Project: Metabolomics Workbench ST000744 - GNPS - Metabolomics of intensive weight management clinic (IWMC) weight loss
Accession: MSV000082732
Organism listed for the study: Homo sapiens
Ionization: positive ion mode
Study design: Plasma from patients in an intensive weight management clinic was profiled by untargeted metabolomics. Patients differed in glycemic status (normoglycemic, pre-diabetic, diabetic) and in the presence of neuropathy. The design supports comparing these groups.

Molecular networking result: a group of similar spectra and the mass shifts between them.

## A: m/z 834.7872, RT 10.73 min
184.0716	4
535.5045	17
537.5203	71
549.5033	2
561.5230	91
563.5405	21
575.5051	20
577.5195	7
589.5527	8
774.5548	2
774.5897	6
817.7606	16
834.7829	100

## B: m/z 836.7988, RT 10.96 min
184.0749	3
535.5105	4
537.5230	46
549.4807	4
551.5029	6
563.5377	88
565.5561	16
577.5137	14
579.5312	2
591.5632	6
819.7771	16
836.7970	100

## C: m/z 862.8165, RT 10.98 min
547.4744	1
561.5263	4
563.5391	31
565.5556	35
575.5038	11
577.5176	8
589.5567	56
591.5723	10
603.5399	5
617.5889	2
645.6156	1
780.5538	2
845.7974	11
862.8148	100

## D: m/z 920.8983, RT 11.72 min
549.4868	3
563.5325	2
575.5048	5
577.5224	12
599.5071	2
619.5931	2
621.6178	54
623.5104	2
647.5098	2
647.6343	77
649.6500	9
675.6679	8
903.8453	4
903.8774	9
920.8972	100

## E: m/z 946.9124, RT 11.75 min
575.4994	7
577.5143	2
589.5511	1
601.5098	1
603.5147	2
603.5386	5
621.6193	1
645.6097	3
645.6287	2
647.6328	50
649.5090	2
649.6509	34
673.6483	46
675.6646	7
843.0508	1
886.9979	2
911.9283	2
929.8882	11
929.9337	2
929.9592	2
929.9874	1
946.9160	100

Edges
B = A +H2 (2.0117)
C = B +C2H2 (26.0177)
D = B +C6H12 (84.0995)
E = C +C6H12 (84.0958)

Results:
A: Fragments: 817.7606 C53H101O5+, 561.5230 C37H69O3+, 537.5203 C35H69O3+, 535.5045 C35H67O3+. Tentative: TG O-50:2 (C53H100O5, [M+NH4]+).
B: C53H102O5, seen as [M+NH4]+: TG O-50:1. Class: ether triacylglycerol.
C: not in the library; C55H104O5 as [M+NH4]+, related to B by +C2H2. Probably C2H2 more (two carbons and a double bond); the site is not known.
D: Assigned ions: 647.6343 C43H83O3+, 621.6178 C41H81O3+. Ion formula probably C59H118NO5+.
E: Ion formula probably C61H120NO5+.
